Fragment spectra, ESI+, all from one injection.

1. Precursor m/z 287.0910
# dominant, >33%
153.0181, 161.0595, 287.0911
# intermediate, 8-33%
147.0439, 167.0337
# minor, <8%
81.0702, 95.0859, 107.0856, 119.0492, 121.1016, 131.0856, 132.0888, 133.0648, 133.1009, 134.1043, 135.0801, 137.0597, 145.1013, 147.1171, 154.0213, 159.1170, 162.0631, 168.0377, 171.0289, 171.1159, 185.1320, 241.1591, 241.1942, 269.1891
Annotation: Assigned ions: 167.0337 C8H7O4+, 161.0595 C10H9O2+, 153.0181 C7H5O4+, 147.0439 C9H7O2+. Tentative: isosakuranetin (C16H14O5, [M+H]+), COc1ccc(C2CC(=O)c3c(O)cc(O)cc3O2)cc1, or a close isomer. Compound class: Flavonoids. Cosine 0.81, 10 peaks. tR 5.0 min.

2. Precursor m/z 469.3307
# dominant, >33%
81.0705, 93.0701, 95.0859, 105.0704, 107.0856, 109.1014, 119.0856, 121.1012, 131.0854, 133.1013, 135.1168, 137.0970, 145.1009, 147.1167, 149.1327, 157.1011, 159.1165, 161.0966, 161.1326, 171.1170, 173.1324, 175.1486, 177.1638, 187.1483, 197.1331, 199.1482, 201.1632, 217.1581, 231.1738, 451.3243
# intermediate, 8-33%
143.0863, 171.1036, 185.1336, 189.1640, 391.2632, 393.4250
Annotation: Assigned ions: 133.1013 C10H13+, 109.1014 C8H13+, 95.0859 C7H11+. Composition C30H45O4+; not identified further. Likely class: Prenol lipids. Confidence 1.00. tR 5.0 min.

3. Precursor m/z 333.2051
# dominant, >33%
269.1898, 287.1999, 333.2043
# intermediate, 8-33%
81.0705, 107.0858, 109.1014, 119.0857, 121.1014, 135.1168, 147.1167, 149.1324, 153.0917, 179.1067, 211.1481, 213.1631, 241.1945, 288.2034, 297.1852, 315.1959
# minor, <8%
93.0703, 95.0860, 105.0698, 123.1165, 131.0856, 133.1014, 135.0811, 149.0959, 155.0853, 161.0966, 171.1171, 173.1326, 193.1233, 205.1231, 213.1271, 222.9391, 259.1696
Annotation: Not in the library, but it fragments like Steviol (C=C1CC23CCC4C(C)(C(=O)O)CCCC4(C)C2CCC1(O)C3) offset by +13.9793 = +O -H2. Likely C20H28O4, observed as [M+H]+. The scaffold is a hypothesis. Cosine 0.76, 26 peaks. tR 5.4 min.

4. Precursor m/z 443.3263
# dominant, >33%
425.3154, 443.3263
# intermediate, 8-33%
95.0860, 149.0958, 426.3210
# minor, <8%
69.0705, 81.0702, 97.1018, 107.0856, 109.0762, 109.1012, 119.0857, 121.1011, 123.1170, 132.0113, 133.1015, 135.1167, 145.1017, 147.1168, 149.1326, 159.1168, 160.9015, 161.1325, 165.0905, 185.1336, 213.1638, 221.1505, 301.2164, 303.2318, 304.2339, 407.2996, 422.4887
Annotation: Formula only (level 4): C27H42N2O3, [M+H]+. tR 5.5 min.

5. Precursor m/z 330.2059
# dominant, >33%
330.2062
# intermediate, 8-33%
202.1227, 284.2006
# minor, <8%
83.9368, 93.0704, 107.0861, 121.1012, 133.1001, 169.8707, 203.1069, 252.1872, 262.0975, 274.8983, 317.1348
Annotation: Main product ions: 284.2006 C19H26NO+, 202.1227 C13H16NO+. Composition C20H28NO3+; not identified further. Confidence 0.97. tR 5.9 min.
Candidates for C20H27NO3 [M+H]+, with the chance of each: CC12CCC(=O)C=C1CCC1C3CCC(O)(C#N)C3(C)CCC12O, p=30% | CC1(C2CCC3(C)C(C(=O)O)CCC3C2CC#N)CCC=CC1=O, p=7% | none of these, p=63%

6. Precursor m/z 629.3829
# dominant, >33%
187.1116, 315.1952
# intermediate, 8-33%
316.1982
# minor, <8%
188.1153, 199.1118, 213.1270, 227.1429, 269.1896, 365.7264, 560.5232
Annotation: Fragment formulas: 315.1952 C20H27O3+, 227.1429 C16H19O+, 199.1118 C14H15O+, 187.1116 C13H15O+. Composition C40H53O6+; not identified further. Likely class: Prenol lipids. Confidence 0.96. tR 6.0 min.

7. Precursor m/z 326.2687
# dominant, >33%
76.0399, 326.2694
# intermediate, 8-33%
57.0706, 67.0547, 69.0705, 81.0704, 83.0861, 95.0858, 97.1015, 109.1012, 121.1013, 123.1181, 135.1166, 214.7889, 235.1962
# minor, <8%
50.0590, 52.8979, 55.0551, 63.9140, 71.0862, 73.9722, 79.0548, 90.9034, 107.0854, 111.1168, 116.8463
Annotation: Composition C19H36NO3+; not identified further. Likely class: Carboxylic acids and derivatives. Confidence 1.00. tR 6.8 min.

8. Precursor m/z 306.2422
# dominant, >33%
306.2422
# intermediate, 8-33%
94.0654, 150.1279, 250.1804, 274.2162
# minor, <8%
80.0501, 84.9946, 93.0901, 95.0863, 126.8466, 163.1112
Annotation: Composition C19H32NO2+; not identified further. Confidence 0.99. tR 7.6 min.

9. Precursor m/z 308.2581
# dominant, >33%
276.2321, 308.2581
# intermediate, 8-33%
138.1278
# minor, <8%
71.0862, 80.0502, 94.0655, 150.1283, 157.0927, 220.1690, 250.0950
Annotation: Fragments: 276.2321 C18H30NO+, 220.1690 C14H22NO+, 150.1283 C10H16N+, 138.1278 C9H16N+, 94.0655 C6H8N+, 80.0502 C5H6N+. Likely formula C19H33NO2 ([M+H]+, ion C19H34NO2+). Confidence 0.96. tR 7.7 min.
Candidates for C19H33NO2 [M+H]+, with the chance of each: methyl 9-(5-pentyl-1H-pyrrol-2-yl)nonanoate, CCCCCc1ccc(CCCCCCCCC(=O)OC)[nH]1, p=35% | CCCCCc1cc(CCCCCCCCC(=O)OC)c[nH]1 (in silico), p=3% | none of these, p=62%

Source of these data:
Species: Rattus norvegicus
Acquired on: Q Exactive
Study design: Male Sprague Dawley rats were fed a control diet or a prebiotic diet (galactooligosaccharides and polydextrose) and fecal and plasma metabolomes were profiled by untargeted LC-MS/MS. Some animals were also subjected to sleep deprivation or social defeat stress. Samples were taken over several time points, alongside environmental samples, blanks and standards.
Material: feces
Latitude and longitude as deposited: 42.06 N, 87.67 W
Time: time point 2
Treatment: prebiotic diet (GOS and polydextrose)
Strain: Sprague Dawley
Extract: methanol-water methanol-water (1:1)
Method: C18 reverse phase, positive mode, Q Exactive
Project: ONR Primary - Stool and Plasma
